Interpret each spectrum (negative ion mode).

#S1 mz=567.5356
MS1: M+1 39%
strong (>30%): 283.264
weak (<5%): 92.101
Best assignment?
The ion is C36H71O4-. It comes off at 2.9 min. Energy setting: 32.5.
Peaks:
- 283.264 C18H35O2-

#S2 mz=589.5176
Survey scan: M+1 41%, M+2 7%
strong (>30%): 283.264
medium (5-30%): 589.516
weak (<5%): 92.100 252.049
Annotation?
The ion is C36H70NaO4-. Another ion of the same compound would help confirm this. It comes off at 2.9 min. Energy setting: 32.5.
Peaks:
- 589.516 C36H70NaO4- precursor
- 283.264 C18H35O2-

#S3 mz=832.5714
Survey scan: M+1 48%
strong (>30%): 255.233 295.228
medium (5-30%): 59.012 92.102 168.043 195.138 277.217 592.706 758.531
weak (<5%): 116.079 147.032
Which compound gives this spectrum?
Level 3: C42H80NO9P | [M+CH3COO]- | PC 34:2;O or isomer. Sum composition; the individual chains are not resolved. Compound class: phosphatidylcholine. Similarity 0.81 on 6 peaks. It comes off at 2.9 min. Energy setting: 32.5.
Peaks:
- 758.531 C41H77NO9P-
- 295.228 C18H31O3-
- 277.217 C18H29O2-
- 255.233 C16H31O2-
- 195.138 C12H19O2-
- 168.043 C4H11NO4P-

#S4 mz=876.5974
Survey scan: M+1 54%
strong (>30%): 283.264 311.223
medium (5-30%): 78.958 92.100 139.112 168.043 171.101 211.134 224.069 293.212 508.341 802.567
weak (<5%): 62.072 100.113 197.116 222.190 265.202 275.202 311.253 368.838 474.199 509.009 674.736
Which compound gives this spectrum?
C46H87NO12P-; most likely C44H84NO10P as [M+CH3COO]-. No structure assigned. Likely class: Glycerophospholipids. It comes off at 3.0 min. Energy setting: 32.5.
Peaks:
- 508.341 C25H51NO7P-
- 293.212 C18H29O3-
- 283.264 C18H35O2-
- 265.202 C13H29O5-
- 224.069 C7H15NO5P-
- 211.134 C12H19O3-
- 171.101 C9H15O3-
- 168.043 C4H11NO4P-
- 139.112 C9H15O-

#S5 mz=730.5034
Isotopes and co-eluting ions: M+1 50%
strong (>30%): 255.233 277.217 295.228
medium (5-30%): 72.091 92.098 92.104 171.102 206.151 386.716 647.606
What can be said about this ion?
Lipid PE 34:2;O (C39H74NO9P, [M-H]-); chains and positions are not fixed. It comes off at 3.0 min. Energy setting: 32.5.
Peaks:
- 277.217 C18H29O2-
- 171.102 C9H15O3-

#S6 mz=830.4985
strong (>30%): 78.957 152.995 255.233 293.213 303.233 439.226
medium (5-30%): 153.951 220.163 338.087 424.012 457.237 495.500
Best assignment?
C46H73NO10P-; most likely C46H74NO10P as [M-H]-. No structure assigned. Likely class: Glycerophospholipids. It comes off at 3.0 min. Energy setting: 32.5.
Peaks:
- 457.237 C26H36NO4P-•
- 439.226 C30H31O3-
- 303.233 C20H31O2-
- 293.213 C21H27N-•
- 255.233 C16H31O2-
- 152.995 C3H6O5P-

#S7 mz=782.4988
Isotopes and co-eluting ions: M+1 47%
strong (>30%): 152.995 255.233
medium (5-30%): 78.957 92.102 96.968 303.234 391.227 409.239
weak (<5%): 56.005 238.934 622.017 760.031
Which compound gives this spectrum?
C42H73NO10P-; most likely C42H74NO10P as [M-H]-. No structure assigned. Likely class: Glycerophospholipids. It comes off at 3.1 min. Energy setting: 32.5.
Peaks:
- 391.227 C26H31O3-
- 255.233 C16H31O2-
- 152.995 C3H6O5P-

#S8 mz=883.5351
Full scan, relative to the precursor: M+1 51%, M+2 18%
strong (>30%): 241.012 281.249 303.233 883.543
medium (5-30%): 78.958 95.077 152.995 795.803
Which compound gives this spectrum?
Lipid: PI 18:1_20:4 (C47H81O13P, [M-H]-). It comes off at 3.1 min. Energy setting: 32.5.
Peaks:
- 303.233 C20H31O2-
- 241.012 C6H10O8P-
- 152.995 C3H6O5P-

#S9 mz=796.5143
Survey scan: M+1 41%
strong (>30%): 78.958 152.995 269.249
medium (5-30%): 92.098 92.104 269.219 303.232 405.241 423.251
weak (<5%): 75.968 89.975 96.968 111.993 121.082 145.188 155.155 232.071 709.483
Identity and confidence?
C43H75NO10P-; most likely C43H76NO10P as [M-H]-. No structure assigned. Likely class: Glycerophospholipids. It comes off at 3.2 min. Energy setting: 32.5.
Peaks:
- 405.241 C27H33O3-
- 303.232 C20H31O2-
- 269.249 C17H33O2-
- 152.995 C3H6O5P-

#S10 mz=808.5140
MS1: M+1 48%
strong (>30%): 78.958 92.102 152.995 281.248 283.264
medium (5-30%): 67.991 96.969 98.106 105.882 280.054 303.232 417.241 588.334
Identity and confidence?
Lipid PS 38:5 (C44H76NO10P, [M-H]-); chains and positions are not fixed. It comes off at 3.2 min. Energy setting: 32.5.
Peaks:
- 417.241 C28H33O3-
- 303.232 C20H31O2-
- 281.248 C18H33O2-
- 152.995 C3H6O5P-
- 96.969 H2O4P-

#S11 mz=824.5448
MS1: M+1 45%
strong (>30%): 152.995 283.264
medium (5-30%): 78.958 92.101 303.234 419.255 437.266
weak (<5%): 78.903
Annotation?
Lipid PS 39:4 (C45H80NO10P, [M-H]-); chains and positions are not fixed. It comes off at 3.2 min. Energy setting: 32.5.
Peaks:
- 437.266 C21H42O7P-
- 419.255 C21H40O6P-
- 283.264 C18H35O2-
- 152.995 C3H6O5P-

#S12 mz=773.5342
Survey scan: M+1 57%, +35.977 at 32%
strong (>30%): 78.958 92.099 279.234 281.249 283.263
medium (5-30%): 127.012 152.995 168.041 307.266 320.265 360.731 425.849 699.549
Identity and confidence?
[M-H]- of PG 36:2, C42H79O10P (rule-based lipid annotation). It comes off at 3.2 min. Energy setting: 32.5.
Peaks:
- 283.263 C18H35O2-
- 168.041 C8H8O4-•
- 152.995 C3H6O5P-

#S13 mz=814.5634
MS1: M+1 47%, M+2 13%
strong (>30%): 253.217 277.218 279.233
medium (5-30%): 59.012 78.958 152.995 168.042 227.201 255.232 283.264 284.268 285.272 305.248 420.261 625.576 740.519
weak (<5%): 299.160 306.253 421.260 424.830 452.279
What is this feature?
Fragments are those of a phosphatidylcholine. Mass fits PC 16:1_18:2, C42H78NO8P, as [M+CH3COO]-. Chain lengths come from the fragments; sn-positions and double-bond positions are open. It comes off at 3.2 min. Energy setting: 32.5.
Peaks:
- 740.519 C41H75NO8P-
- 625.576 C39H77O5-
- 305.248 C20H33O2-
- 255.232 C16H31O2-
- 253.217 C16H29O2-
- 227.201 C14H27O2-
- 168.042 C4H11NO4P-
- 152.995 C3H6O5P-

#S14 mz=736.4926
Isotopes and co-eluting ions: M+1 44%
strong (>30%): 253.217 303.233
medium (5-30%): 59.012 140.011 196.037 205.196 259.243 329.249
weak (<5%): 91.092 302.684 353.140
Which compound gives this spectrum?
phosphatidylethanolamine; PE 16:1_20:4; C41H72NO8P; [M-H]-. Chain lengths come from the fragments; sn-positions and double-bond positions are open. It comes off at 3.3 min. Energy setting: 32.5.
Peaks:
- 259.243 C19H31-
- 253.217 C16H29O2-
- 196.037 C5H11NO5P-
- 140.011 C2H7NO4P-

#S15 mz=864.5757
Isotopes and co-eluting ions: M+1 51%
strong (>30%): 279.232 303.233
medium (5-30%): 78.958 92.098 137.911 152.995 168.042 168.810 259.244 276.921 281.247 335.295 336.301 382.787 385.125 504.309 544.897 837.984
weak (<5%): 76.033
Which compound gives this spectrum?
C48H83NO10P-; most likely C46H80NO8P as [M+CH3COO]-. No structure assigned. Likely class: Glycerophospholipids. It comes off at 3.3 min. Energy setting: 32.5.
Peaks:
- 504.309 C25H47NO7P-
- 385.125 C14H26O10P-
- 335.295 C22H39O2-
- 303.233 C20H31O2-
- 281.247 C18H33O2-
- 279.232 C18H31O2-
- 168.042 C4H11NO4P-
- 152.995 C3H6O5P-

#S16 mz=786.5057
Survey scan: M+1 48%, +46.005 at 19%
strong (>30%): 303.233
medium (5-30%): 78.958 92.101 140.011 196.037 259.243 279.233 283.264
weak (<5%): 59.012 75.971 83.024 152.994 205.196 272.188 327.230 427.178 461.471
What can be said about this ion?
Lipid PE 38:5 (C43H76NO8P, [M+Na-2H]-); chains and positions are not fixed. Another ion of the same compound would help confirm this. It comes off at 3.3 min. Energy setting: 32.5.
Peaks:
- 303.233 C20H31O2-
- 279.233 C18H31O2-
- 205.196 C15H25-

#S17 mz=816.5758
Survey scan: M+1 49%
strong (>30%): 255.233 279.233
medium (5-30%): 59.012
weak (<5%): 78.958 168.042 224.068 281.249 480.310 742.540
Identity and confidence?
Level 3: PC 16:0_18:2 | C42H80NO8P | [M+CH3COO]-. Double-bond positions are not determined. It comes off at 3.3 min. Energy setting: 32.5.
Peaks:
- 279.233 C18H31O2-
- 255.233 C16H31O2-

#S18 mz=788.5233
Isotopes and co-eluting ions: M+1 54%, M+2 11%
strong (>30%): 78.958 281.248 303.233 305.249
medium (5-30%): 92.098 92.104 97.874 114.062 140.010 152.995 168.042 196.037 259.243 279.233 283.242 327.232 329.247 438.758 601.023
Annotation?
Level 3: PE 40:7 | C45H76NO8P | [M-H]-. It comes off at 3.3 min. Energy setting: 32.5.
Peaks:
- 329.247 C22H33O2-
- 327.232 C22H31O2-
- 303.233 C20H31O2-
- 283.242 C21H31-
- 281.248 C18H33O2-
- 279.233 C18H31O2-
- 196.037 C5H11NO5P-
- 168.042 C4H11NO4P-
- 152.995 C3H6O5P-
- 140.010 C2H7NO4P-

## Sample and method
Species: Homo sapiens
Instrument: Thermo Q Exactive Orbitrap
Run details: method: lipidomics, negative mode; material: cultured CD34+-derived reticulocytes; extract: MeOH:MeCN:H2O (5:3:2)
Title: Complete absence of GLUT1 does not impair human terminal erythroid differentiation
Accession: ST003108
